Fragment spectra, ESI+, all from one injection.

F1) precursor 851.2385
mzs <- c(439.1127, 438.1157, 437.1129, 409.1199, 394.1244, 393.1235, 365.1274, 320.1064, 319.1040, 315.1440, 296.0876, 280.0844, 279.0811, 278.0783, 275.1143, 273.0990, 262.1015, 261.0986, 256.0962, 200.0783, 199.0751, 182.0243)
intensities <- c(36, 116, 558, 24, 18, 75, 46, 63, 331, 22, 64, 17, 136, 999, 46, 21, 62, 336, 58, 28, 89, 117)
Composition C42H44N4NaO10S2+; not identified further. Estimated probability 1.00. tR 6.3 min.

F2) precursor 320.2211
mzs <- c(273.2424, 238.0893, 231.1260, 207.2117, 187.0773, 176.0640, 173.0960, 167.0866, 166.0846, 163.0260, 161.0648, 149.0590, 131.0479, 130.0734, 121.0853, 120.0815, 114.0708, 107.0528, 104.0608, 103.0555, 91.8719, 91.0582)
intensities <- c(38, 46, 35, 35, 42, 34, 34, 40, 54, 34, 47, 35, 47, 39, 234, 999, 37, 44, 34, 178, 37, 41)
Formula C19H29NO3, ion [M+H]+. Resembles Phe-C10:0 (CCCCCCCCCC(=O)NC(Cc1ccccc1)C(=O)O) but not peak for peak; possibly an isomer. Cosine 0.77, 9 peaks. tR 7.5 min.
Peak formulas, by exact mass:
- 167.0866: C13H11+
- 149.0590: C9H9O2+
- 131.0479: C9H7O+
- 120.0815: C8H10N+
- 103.0555: C8H7+

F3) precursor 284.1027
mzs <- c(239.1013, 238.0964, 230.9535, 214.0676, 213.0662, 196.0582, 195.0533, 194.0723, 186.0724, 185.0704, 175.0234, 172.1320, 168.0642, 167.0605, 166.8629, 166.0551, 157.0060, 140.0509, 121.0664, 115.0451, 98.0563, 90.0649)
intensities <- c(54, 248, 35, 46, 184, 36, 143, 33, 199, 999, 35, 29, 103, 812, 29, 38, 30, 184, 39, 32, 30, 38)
Likely formula C15H13N3O3 ([M+H]+, ion C15H14N3O3+). Estimated probability 0.97. tR 6.0 min.
Peak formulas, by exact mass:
- 238.0964: C14H12N3O+ loss of CH2O2
- 213.0662: C12H9N2O2+ loss of C3H5NO
- 185.0704: C11H9N2O+ loss of C4H5NO2
- 167.0605: C11H7N2+
- 140.0509: C10H6N+
Structure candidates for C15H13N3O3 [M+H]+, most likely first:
- 2-(9H-pyrido[3,4-b]indole-3-carbonylamino)propanoic acid, CC(NC(=O)c1cc2c(cn1)[nH]c1ccccc12)C(=O)O 0.51
- CC(NC(=O)c1nccc2c1[nH]c1ccccc12)C(=O)O (in silico) 0.08
- none of these 0.41

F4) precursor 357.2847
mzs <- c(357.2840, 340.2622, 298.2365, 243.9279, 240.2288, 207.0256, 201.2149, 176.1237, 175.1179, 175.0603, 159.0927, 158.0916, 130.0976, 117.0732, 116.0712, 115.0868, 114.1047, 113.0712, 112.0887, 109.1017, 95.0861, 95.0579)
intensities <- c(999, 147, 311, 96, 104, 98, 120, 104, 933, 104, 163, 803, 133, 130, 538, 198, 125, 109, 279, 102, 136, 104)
Level 3: C18H36N4O3 | [M+H]+ | Arg-C12:0 or isomer | CCCCCCCCCCCC(=O)NC(CCCN=C(N)N)C(=O)O Branching and double-bond position are not determined by this spectrum. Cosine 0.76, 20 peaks. tR 6.3 min.
Peak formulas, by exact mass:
- 357.2840: precursor
- 340.2622: C18H34N3O3+ loss of NH3
- 298.2365: C17H32NO3+ loss of CH5N3
- 175.1179: C6H15N4O2+
- 158.0916: C6H12N3O2+
- 130.0976: C5H12N3O+
- 116.0712: C5H10NO2+
- 115.0868: C5H11N2O+
- 113.0712: C5H9N2O+
- 109.1017: C8H13+
- 95.0861: C7H11+

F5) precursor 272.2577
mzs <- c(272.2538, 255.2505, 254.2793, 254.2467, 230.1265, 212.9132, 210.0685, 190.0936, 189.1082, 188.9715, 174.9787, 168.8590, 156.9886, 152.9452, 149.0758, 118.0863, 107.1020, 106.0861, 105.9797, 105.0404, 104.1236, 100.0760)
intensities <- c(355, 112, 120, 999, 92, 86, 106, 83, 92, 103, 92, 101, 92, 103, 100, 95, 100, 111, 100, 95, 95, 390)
Composition C16H34NO2+; not identified further. Estimated probability 0.93. tR 6.5 min.
Peak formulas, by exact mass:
- 254.2467: C16H32NO+ loss of H2O
- 118.0863: C5H12NO2+
- 106.0861: C4H12NO2+
- 100.0760: C5H10NO+

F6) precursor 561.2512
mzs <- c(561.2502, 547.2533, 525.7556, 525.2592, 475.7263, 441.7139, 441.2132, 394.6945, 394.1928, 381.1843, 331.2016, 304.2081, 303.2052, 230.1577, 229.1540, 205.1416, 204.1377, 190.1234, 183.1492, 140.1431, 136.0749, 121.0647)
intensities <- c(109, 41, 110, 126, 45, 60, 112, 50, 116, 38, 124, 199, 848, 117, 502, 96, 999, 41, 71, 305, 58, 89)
C33H35F2N2O4+ fits the precursor and fragments; [M+H]+ of C33H34F2N2O4. Structure not assigned. tR 5.9 min.
Peak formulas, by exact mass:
- 441.2132: C29H27F2N2+
- 303.2052: C18H27N2O2+
- 204.1377: C13H18NO+
- 183.1492: C10H19N2O+
- 140.1431: C9H18N+
- 136.0749: C8H10NO+

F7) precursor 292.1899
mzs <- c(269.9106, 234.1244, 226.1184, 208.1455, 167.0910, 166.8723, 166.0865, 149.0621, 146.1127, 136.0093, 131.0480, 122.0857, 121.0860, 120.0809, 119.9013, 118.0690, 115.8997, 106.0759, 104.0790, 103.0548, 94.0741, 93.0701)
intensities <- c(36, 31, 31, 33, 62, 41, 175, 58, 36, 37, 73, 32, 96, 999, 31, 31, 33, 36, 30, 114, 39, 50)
Level 3: C17H25NO3 | [M+H]+ | Phe-C8:0 or isomer | CCCCCCCC(=O)NC(Cc1ccccc1)C(=O)O. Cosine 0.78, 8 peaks. tR 6.8 min.
Peak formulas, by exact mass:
- 166.0865: C9H12NO2+
- 149.0621: C9H9O2+
- 131.0480: C9H7O+
- 120.0809: C8H10N+
- 103.0548: C8H7+
- 93.0701: C7H9+

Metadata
Species: Staphylococcus aureus
Mass spectrometer: maxis
Preparation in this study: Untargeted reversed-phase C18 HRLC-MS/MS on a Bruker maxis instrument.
Medium: CA-MHB
Study: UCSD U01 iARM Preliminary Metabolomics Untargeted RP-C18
Tags: UCSD U01
MassIVE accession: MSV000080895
